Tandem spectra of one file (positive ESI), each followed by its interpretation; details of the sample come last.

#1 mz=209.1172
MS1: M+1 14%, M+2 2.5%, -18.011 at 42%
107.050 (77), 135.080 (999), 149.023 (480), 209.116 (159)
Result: The ion is C12H17O3+. Possibly formed in the source. (p = 0.99). Eluted at 1.7 min. Energy setting: 30.
Fragment ions: 107.050 = C7H7O+; 135.080 = C9H11O+; 209.116 = precursor

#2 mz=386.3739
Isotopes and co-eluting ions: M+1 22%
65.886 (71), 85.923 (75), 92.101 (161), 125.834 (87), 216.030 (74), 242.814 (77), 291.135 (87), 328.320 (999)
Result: Unknown. Eluted at 1.7 min. Energy setting: 30.

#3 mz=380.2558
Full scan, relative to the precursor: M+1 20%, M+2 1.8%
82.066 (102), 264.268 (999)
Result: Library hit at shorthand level: SPBP 18:1;O2 | C18H38NO5P | [M+H]+. Only the carbons, unsaturation and extra oxygens of the chain are known. Compound class: sphingoid base phosphate. Eluted at 1.7 min. Energy setting: 30.
Fragment ions: 82.066 = C5H8N+

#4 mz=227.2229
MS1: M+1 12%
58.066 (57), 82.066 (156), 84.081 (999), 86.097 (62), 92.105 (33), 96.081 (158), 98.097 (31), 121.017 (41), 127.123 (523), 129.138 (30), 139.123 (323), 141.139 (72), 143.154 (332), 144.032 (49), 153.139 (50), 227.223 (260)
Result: Ion C12H27N4+, likely [M+H]+ of C12H26N4; structure open. (p = 0.99). Eluted at 1.7 min. Energy setting: 30.
Structure candidates for C12H26N4 [M+H]+, most likely first: 28% 1,5,9,13-tetrazacyclohexadec-13-ene, C1=NCCCNCCCNCCCNCC1; 6% 2-[4-(1,3-diazinan-2-yl)butyl]-1,3-diazinane, C1CNC(CCCCC2NCCCN2)NC1; 5% 1,4,8,11-tetrazabicyclo[6.6.2]hexadecane, C1CNCCN2CCCNCCN(C1)CC2; 3% 1-[4-(1,3-diazinan-2-yl)butyl]-1,3-diazinane, C1CNC(CCCCN2CCCNC2)NC1; 58% something else
Fragment ions: 58.066 = C3H8N+; 82.066 = C5H8N+; 84.081 = C5H10N+; 86.097 = C5H12N+; 96.081 = C6H10N+; 127.123 = C7H15N2+; 139.123 = C8H15N2+; 141.139 = C8H17N2+; 143.154 = C8H19N2+; 153.139 = C9H17N2+; 227.223 = precursor

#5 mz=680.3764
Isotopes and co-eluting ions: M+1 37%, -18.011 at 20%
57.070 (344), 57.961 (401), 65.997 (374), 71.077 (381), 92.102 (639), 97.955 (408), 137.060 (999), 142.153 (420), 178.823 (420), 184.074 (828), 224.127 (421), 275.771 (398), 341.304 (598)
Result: Unassigned. Eluted at 1.7 min. Energy setting: 30.

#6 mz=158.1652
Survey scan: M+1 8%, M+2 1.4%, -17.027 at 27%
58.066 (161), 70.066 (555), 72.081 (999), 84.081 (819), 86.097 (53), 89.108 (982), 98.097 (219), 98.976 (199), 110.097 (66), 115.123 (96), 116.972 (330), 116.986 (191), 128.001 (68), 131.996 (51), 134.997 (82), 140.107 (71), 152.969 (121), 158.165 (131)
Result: Ion C8H20N3+, likely [M+H]+ of C8H19N3; structure open. (p = 0.92). Eluted at 1.7 min. Energy setting: 30.
Structure candidates for C8H19N3 [M+H]+, most likely first: 20% N'-[3-(aziridin-1-yl)propyl]propane-1,3-diamine, NCCCNCCCN1CC1; 12% NCC=CCNCCCCN (in silico); 68% something else
Fragment ions: 58.066 = C3H8N+; 70.066 = C4H8N+; 72.081 = C4H10N+; 84.081 = C5H10N+; 86.097 = C5H12N+; 89.108 = C4H13N2+; 98.097 = C6H12N+; 115.123 = C6H15N2+; 158.165 = precursor

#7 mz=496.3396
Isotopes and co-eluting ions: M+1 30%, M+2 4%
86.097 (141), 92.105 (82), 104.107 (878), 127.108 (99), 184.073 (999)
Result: Fragments are those of a lysophosphatidylcholine. Mass fits LPC 16:0, C24H50NO7P, as [M+H]+. Branching and the place of the chain on the backbone are not determined. Eluted at 1.8 min. Energy setting: 30.
Fragment ions: 86.097 = C5H12N+; 104.107 = C5H14NO+; 184.073 = C5H15NO4P+

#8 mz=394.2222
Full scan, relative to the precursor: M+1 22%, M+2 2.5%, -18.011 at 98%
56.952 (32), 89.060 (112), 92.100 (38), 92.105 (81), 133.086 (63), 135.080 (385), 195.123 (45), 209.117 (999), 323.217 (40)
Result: C21H28O6, seen as [M+NH4]+; assigned to Bisphenol A bis(2,3-dihydroxypropyl) ether, CC(C)(c1ccc(OCC(O)CO)cc1)c1ccc(OCC(O)CO)cc1. Class: Benzene and substituted derivatives. (p = 0.92). Eluted at 1.8 min. Energy setting: 30.
Structure candidates for C21H28O6 [M+NH4]+, most likely first: 92% Bisphenol A bis(2,3-dihydroxypropyl) ether, CC(C)(c1ccc(OCC(O)CO)cc1)c1ccc(OCC(O)CO)cc1; 8% something else
Fragment ions: 135.080 = C9H11O+; 195.123 = C8H19O5+; 209.117 = C12H17O3+

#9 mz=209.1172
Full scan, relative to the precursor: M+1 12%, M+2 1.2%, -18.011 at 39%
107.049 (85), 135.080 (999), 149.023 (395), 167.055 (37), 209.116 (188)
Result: The ion is C12H17O3+. Possibly formed in the source. (p = 0.99). Eluted at 1.8 min. Energy setting: 30.
Fragment ions: 107.049 = C7H7O+; 135.080 = C9H11O+; 209.116 = precursor

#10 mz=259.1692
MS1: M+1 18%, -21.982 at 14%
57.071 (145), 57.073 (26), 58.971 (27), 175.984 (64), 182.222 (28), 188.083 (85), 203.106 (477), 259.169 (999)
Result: The ion is C17H23O2+. (p = 0.99). Eluted at 1.9 min. Energy setting: 30.
Fragment ions: 57.071 = C4H9+; 188.083 = C12H12O2+•; 203.106 = C13H15O2+; 259.169 = precursor

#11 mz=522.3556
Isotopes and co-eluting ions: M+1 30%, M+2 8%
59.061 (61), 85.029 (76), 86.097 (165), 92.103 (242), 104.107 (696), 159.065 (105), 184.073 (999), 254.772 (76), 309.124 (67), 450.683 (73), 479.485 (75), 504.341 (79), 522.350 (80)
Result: LPC 18:1, C26H52NO7P, [M+H]+; lysophosphatidylcholine by its class-specific fragments. Eluted at 1.9 min. Energy setting: 30.
Fragment ions: 85.029 = C4H5O2+; 86.097 = C5H12N+; 104.107 = C5H14NO+; 159.065 = C7H11O4+; 184.073 = C5H15NO4P+

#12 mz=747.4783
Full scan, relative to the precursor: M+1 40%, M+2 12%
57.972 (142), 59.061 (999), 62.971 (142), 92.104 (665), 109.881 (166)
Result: No confident match or formula. Eluted at 1.9 min. Energy setting: 30.

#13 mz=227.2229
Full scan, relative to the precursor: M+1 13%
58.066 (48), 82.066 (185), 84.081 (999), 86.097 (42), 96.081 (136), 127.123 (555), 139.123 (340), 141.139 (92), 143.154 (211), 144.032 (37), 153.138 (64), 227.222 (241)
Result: Ion C12H27N4+, likely [M+H]+ of C12H26N4; structure open. (p = 0.99). Eluted at 1.9 min. Energy setting: 30.
Structure candidates for C12H26N4 [M+H]+, most likely first: 28% 1,5,9,13-tetrazacyclohexadec-13-ene, C1=NCCCNCCCNCCCNCC1; 6% 2-[4-(1,3-diazinan-2-yl)butyl]-1,3-diazinane, C1CNC(CCCCC2NCCCN2)NC1; 5% 1,4,8,11-tetrazabicyclo[6.6.2]hexadecane, C1CNCCN2CCCNCCN(C1)CC2; 3% 1-[4-(1,3-diazinan-2-yl)butyl]-1,3-diazinane, C1CNC(CCCCN2CCCNC2)NC1; 58% something else
Fragment ions: 58.066 = C3H8N+; 82.066 = C5H8N+; 84.081 = C5H10N+; 86.097 = C5H12N+; 96.081 = C6H10N+; 127.123 = C7H15N2+; 139.123 = C8H15N2+; 141.139 = C8H17N2+; 143.154 = C8H19N2+; 153.138 = C9H17N2+; 227.222 = precursor

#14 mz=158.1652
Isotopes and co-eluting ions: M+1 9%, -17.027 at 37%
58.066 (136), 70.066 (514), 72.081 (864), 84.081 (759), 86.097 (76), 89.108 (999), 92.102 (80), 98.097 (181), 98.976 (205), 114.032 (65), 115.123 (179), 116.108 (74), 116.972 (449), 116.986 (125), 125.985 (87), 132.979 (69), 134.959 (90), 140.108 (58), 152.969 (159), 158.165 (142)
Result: Ion C8H20N3+, likely [M+H]+ of C8H19N3; structure open. (p = 0.92). Eluted at 1.9 min. Energy setting: 30.
Structure candidates for C8H19N3 [M+H]+, most likely first: 20% N'-[3-(aziridin-1-yl)propyl]propane-1,3-diamine, NCCCNCCCN1CC1; 12% NCC=CCNCCCCN (in silico); 68% something else
Fragment ions: 58.066 = C3H8N+; 70.066 = C4H8N+; 72.081 = C4H10N+; 84.081 = C5H10N+; 86.097 = C5H12N+; 89.108 = C4H13N2+; 98.097 = C6H12N+; 115.123 = C6H15N2+; 158.165 = precursor

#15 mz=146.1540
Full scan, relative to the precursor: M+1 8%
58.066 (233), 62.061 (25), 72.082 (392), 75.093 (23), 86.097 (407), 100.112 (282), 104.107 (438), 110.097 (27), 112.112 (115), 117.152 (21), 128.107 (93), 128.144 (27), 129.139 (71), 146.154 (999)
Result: Ion C8H20NO+, likely [M+H]+ of C8H19NO; structure open. Class: Organonitrogen compounds. (p = 0.86). Eluted at 1.9 min. Energy setting: 30.
Fragment ions: 58.066 = C3H8N+; 62.061 = C2H8NO+; 72.082 = C4H10N+; 86.097 = C5H12N+; 100.112 = C6H14N+; 104.107 = C5H14NO+; 112.112 = C7H14N+; 128.144 = C8H18N+; 146.154 = precursor

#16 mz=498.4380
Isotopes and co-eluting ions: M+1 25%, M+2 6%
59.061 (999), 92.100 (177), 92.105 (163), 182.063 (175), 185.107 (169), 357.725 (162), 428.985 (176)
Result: No annotation. Eluted at 1.9 min. Energy setting: 30.

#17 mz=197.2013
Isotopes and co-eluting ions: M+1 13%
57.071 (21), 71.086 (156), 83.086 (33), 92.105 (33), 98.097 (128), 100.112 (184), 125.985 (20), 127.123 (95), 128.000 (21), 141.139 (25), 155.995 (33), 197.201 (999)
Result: The ion is C12H25N2+. (p = 0.99). Eluted at 1.9 min. Energy setting: 30.
Fragment ions: 57.071 = C4H9+; 71.086 = C5H11+; 83.086 = C6H11+; 98.097 = C6H12N+; 100.112 = C6H14N+; 127.123 = C7H15N2+; 141.139 = C8H17N2+; 197.201 = precursor

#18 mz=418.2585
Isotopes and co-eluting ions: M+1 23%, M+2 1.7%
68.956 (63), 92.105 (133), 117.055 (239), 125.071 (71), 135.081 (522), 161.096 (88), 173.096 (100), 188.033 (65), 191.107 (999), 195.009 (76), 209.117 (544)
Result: Ion C24H36NO5+, likely [M+NH4]+ of C24H32O5; structure open. Class: Benzene and substituted derivatives. (p = 0.99). Eluted at 2.0 min. Energy setting: 30.
Structure candidates for C24H32O5 [M+NH4]+, most likely first: 27% CCCOCC(O)COc1ccc(C(C)(C)c2ccc(OCC3CO3)cc2)cc1; 16% CC(C)OCC(O)COc1ccc(C(C)(C)c2ccc(OCC3CO3)cc2)cc1 (in silico); 57% something else
Fragment ions: 117.055 = C5H9O3+; 135.081 = C9H11O+; 161.096 = C11H13O+; 191.107 = C12H15O2+; 209.117 = C12H17O3+

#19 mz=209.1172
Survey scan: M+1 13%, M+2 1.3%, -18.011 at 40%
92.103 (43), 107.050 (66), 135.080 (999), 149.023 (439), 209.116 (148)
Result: The ion is C12H17O3+. Possibly formed in the source. (p = 0.99). Eluted at 2.0 min. Energy setting: 30.
Fragment ions: 107.050 = C7H7O+; 135.080 = C9H11O+; 209.116 = precursor

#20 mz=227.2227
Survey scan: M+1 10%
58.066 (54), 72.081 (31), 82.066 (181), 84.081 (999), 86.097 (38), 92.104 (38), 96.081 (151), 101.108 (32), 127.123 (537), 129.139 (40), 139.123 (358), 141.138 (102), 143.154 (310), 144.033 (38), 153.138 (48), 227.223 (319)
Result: Ion C12H27N4+, likely [M+H]+ of C12H26N4; structure open. (p = 0.99). Eluted at 2.0 min. Energy setting: 30.
Structure candidates for C12H26N4 [M+H]+, most likely first: 28% 1,5,9,13-tetrazacyclohexadec-13-ene, C1=NCCCNCCCNCCCNCC1; 6% 2-[4-(1,3-diazinan-2-yl)butyl]-1,3-diazinane, C1CNC(CCCCC2NCCCN2)NC1; 5% 1,4,8,11-tetrazabicyclo[6.6.2]hexadecane, C1CNCCN2CCCNCCN(C1)CC2; 3% 1-[4-(1,3-diazinan-2-yl)butyl]-1,3-diazinane, C1CNC(CCCCN2CCCNC2)NC1; 58% something else
Fragment ions: 58.066 = C3H8N+; 82.066 = C5H8N+; 84.081 = C5H10N+; 96.081 = C6H10N+; 127.123 = C7H15N2+; 139.123 = C8H15N2+; 141.138 = C8H17N2+; 143.154 = C8H19N2+; 153.138 = C9H17N2+; 227.223 = precursor

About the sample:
Organism: Homo sapiens
Acquired on: Thermo Q Exactive Orbitrap
This injection: extract: MeOH:MeCN:H2O (5:3:2); material: cultured CD34+-derived reticulocytes; method: lipidomics, positive mode
Data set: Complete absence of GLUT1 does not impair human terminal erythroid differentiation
